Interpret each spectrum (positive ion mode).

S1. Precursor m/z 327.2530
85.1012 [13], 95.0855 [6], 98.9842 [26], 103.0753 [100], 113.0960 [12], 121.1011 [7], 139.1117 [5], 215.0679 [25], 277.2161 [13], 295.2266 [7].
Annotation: Ion C19H35O4+, likely [M+H]+ of C19H34O4; structure open. Observed at 582 s.
Peak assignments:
295.2266 = C18H31O3+ (CH4O lost)
277.2161 = C18H29O2+ (CH6O2 lost)
139.1117 = C9H15O+ (C10H20O3 lost)
121.1011 = C9H13+
113.0960 = C7H13O+
103.0753 = C5H11O2+
95.0855 = C7H11+
85.1012 = C6H13+

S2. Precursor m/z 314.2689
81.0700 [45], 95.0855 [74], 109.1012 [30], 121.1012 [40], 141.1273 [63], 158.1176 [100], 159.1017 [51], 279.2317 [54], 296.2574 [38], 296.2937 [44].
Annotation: Composition C18H36NO3+; not identified further. Class: Fatty Acyls. Observed at 582 s.
Peak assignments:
279.2317 = C18H31O2+ (H2O + NH3 lost)
159.1017 = C8H15O3+ (C10H21N lost)
158.1176 = C8H16NO2+ (C10H20O lost)
141.1273 = C9H17O+ (C9H19NO2 lost)
121.1012 = C9H13+ (C9H23NO3 lost)
109.1012 = C8H13+
95.0855 = C7H11+
81.0700 = C6H9+

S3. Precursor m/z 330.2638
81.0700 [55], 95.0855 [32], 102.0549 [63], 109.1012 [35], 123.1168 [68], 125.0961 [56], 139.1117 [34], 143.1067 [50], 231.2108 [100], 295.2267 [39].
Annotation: Composition C18H36NO4+; not identified further. Observed at 584 s.
Peak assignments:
295.2267 = C18H31O3+ (H2O + NH3 lost)
231.2108 = C17H27+ (CH9NO4 lost)
143.1067 = C8H15O2+ (C10H21NO2 lost)
139.1117 = C9H15O+ (C9H21NO3 lost)
125.0961 = C8H13O+
123.1168 = C9H15+
109.1012 = C8H13+
95.0855 = C7H11+
81.0700 = C6H9+

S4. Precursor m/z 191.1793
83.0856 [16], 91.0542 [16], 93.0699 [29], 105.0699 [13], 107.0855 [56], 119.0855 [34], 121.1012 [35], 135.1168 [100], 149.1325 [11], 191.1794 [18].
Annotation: Composition C14H23+; not identified further. Observed at 586 s.
Peak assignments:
191.1794 = precursor
149.1325 = C11H17+ (C3H6 lost)
135.1168 = C10H15+ (C4H8 lost)
121.1012 = C9H13+ (C5H10 lost)
119.0855 = C9H11+ (C5H12 lost)
107.0855 = C8H11+ (C6H12 lost)
105.0699 = C8H9+ (C6H14 lost)
93.0699 = C7H9+ (C7H14 lost)
91.0542 = C7H7+ (C7H16 lost)
83.0856 = C6H11+ (C8H12 lost)

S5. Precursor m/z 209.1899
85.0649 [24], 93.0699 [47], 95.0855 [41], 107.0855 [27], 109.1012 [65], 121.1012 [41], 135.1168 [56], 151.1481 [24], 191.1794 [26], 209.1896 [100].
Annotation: Composition C14H25O+; not identified further. Observed at 587 s.
Peak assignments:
209.1896 = precursor
191.1794 = C14H23+ (H2O lost)
151.1481 = C11H19+ (C3H6O lost)
135.1168 = C10H15+ (C4H10O lost)
121.1012 = C9H13+ (C5H12O lost)
109.1012 = C8H13+ (C6H12O lost)
107.0855 = C8H11+ (C6H14O lost)
95.0855 = C7H11+ (C7H14O lost)
93.0699 = C7H9+ (C7H16O lost)
85.0649 = C5H9O+ (C9H16 lost)

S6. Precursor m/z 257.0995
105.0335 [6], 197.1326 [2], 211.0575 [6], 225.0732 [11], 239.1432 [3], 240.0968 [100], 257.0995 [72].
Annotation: Ion C16H17OS+, likely [M+H]+ of C16H16OS; structure open. Observed at 588 s.
Possible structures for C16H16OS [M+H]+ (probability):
3-ethyl-8-methyl-6H-benzo[c]thiochromene 5-oxide, CCc1ccc2c(c1)S(=O)Cc1cc(C)ccc1-2 (4%)
2,9,9-trimethylthioxanthene 10-oxide, Cc1ccc2c(c1)C(C)(C)c1ccccc1S2=O (3%)
CCc1ccc2c(c1)S(=O)c1cc(CC)ccc1-2 (in silico) (3%)
not listed (90%)
Peak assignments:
257.0995 = precursor
240.0968 = C16H16S+•
225.0732 = C15H13S+ (CH4O lost)
211.0575 = C14H11S+ (C2H6O lost)
105.0335 = C7H5O+ (C9H12S lost)

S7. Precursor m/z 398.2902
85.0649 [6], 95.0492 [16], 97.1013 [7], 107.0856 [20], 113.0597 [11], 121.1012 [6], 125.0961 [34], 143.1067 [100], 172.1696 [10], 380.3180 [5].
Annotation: Ion C22H40NO5+, likely [M+NH4]+ of C22H36O5; structure open. Class: Prenol lipids. Observed at 588 s.
Peak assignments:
172.1696 = C10H22NO+
143.1067 = C8H15O2+
125.0961 = C8H13O+
121.1012 = C9H13+
113.0597 = C6H9O2+
107.0856 = C8H11+
97.1013 = C7H13+
95.0492 = C6H7O+
85.0649 = C5H9O+

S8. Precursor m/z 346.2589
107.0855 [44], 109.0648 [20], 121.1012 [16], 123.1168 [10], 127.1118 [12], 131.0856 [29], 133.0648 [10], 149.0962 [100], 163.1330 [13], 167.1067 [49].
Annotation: Composition C18H36NO5+; not identified further. Observed at 589 s.
Peak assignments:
167.1067 = C10H15O2+ (C8H21NO3 lost)
163.1330 = C8H19O3+ (C10H17NO2 lost)
149.0962 = C10H13O+ (C8H23NO4 lost)
133.0648 = C9H9O+
131.0856 = C10H11+
127.1118 = C8H15O+
123.1168 = C9H15+
121.1012 = C9H13+
109.0648 = C7H9O+
107.0855 = C8H11+

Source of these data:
Source given for the study: environmental samples
Mass spectrometer: Q Exactive
Study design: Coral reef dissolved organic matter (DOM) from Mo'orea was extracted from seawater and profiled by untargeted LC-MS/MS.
Material: seawater DOM (PPL extract)
Setting: coral reef, Mo'orea
Method: Q Exactive LC-MS/MS, PPL extract
Title: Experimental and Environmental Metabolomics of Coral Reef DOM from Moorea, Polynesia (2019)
